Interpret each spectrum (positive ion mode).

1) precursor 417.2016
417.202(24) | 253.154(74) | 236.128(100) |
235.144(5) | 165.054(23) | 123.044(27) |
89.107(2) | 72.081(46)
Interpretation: C22H29N2O6+; most likely C22H28N2O6 as [M+H]+. No structure assigned. (p = 0.99). RT 167 s.
Possible structures for C22H28N2O6 [M+H]+ (probability): O=C(CCc1ccc(O)c(O)c1)NCCCCNC(=O)CCc1ccc(O)c(O)c1 (in silico) 0.20; O=C(CCc1ccc(O)cc1O)NCCCCNC(=O)CCc1ccc(O)cc1O 0.04; none of these 0.76
Assigned peaks: 417.202: C22H29N2O6+ (precursor); 253.154: C13H21N2O3+; 236.128: C13H18NO3+; 235.144: C13H19N2O2+; 165.054: C9H9O3+; 123.044: C7H7O2+; 72.081: C4H10N+

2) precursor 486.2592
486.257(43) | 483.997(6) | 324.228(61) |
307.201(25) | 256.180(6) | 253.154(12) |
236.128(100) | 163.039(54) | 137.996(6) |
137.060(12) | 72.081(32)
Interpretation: C26H36N3O6+; most likely C26H35N3O6 as [M+H]+. No structure assigned. (p = 0.95). RT 167 s.
Assigned peaks: 486.257: C26H36N3O6+ (precursor); 324.228: C17H30N3O3+; 307.201: C17H27N2O3+; 256.180: C16H22N3+; 253.154: C13H21N2O3+; 236.128: C13H18NO3+; 163.039: C9H7O3+; 137.060: C8H9O2+; 72.081: C4H10N+

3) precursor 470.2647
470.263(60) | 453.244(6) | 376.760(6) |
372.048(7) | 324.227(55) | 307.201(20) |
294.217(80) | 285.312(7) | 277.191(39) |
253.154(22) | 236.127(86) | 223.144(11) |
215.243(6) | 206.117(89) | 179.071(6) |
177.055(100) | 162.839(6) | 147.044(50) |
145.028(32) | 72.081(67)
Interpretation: C26H36N3O5+; most likely C26H35N3O5 as [M+H]+. No structure assigned. (p = 0.95). RT 170 s.
Assigned peaks: 470.263: C26H36N3O5+ (precursor); 324.227: C17H30N3O3+; 307.201: C17H27N2O3+; 294.217: C16H28N3O2+; 277.191: C16H25N2O2+; 253.154: C13H21N2O3+; 236.127: C13H18NO3+; 223.144: C12H19N2O2+; 206.117: C12H16NO2+; 177.055: C10H9O3+; 147.044: C9H7O2+; 145.028: C9H5O2+; 72.081: C4H10N+

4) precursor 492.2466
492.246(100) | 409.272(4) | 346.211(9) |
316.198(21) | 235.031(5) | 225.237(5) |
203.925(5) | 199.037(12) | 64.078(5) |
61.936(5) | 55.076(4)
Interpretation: C26H35N3NaO5+; most likely C26H35N3O5 as [M+Na]+. No structure assigned. This ion alone may not settle the call. (p = 0.93). RT 170 s.
Assigned peaks: 492.246: C26H35N3NaO5+ (precursor); 346.211: C17H29N3NaO3+; 199.037: C10H8NaO3+

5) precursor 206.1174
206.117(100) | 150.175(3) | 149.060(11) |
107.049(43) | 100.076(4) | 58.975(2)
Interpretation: Ion formula C12H16NO2+; adduct and structure open. (p = 0.99). RT 173 s.
Assigned peaks: 206.117: C12H16NO2+ (precursor); 149.060: C9H9O2+ (loss of C3H7N); 107.049: C7H7O+ (loss of C5H9NO); 100.076: C5H10NO+

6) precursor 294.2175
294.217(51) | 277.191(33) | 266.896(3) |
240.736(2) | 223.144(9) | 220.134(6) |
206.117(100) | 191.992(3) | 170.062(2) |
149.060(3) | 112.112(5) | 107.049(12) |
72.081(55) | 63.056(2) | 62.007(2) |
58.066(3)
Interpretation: C16H28N3O2+; most likely C16H27N3O2 as [M+H]+. No structure assigned. Likely class: Phenols. (p = 0.99). RT 177 s.
Possible structures for C16H27N3O2 [M+H]+ (probability): NCCCCNCCCNC(=O)CCc1ccc(O)cc1 (in silico) 0.19; NCCCNCCCCNC(=O)CCc1ccc(O)cc1 (in silico) 0.05; none of these 0.76
Assigned peaks: 294.217: C16H28N3O2+ (precursor); 277.191: C16H25N2O2+ (loss of NH3); 223.144: C12H19N2O2+ (loss of C4H9N); 220.134: C13H18NO2+ (loss of C3H10N2); 206.117: C12H16NO2+ (loss of C4H12N2); 112.112: C7H14N+; 107.049: C7H7O+; 72.081: C4H10N+

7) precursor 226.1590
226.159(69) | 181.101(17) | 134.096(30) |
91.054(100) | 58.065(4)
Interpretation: Ion formula C16H20N+; adduct and structure open. (p = 1.00). RT 180 s.
Assigned peaks: 226.159: C16H20N+ (precursor); 181.101: C14H13+ (loss of C2H7N); 134.096: C9H12N+ (loss of C7H8); 91.054: C7H7+

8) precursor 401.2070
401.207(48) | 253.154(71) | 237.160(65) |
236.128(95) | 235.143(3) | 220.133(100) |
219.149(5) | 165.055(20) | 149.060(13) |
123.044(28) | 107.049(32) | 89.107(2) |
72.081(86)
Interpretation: C22H29N2O5+; most likely C22H28N2O5 as [M+H]+. No structure assigned. Likely class: Phenols. (p = 0.99). RT 182 s.
Possible structures for C22H28N2O5 [M+H]+ (probability): O=C(CCc1ccc(O)cc1)NCCCCNC(=O)CCc1ccc(O)c(O)c1 (in silico) 0.21; none of these 0.79
Assigned peaks: 401.207: C22H29N2O5+ (precursor); 253.154: C13H21N2O3+; 237.160: C13H21N2O2+; 236.128: C13H18NO3+; 220.133: C13H18NO2+; 219.149: C13H19N2O+; 165.055: C9H9O3+; 149.060: C9H9O2+; 123.044: C7H7O2+; 107.049: C7H7O+; 72.081: C4H10N+

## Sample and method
Source given for the study: environmental samples
Instrument: Q Exactive
Preparation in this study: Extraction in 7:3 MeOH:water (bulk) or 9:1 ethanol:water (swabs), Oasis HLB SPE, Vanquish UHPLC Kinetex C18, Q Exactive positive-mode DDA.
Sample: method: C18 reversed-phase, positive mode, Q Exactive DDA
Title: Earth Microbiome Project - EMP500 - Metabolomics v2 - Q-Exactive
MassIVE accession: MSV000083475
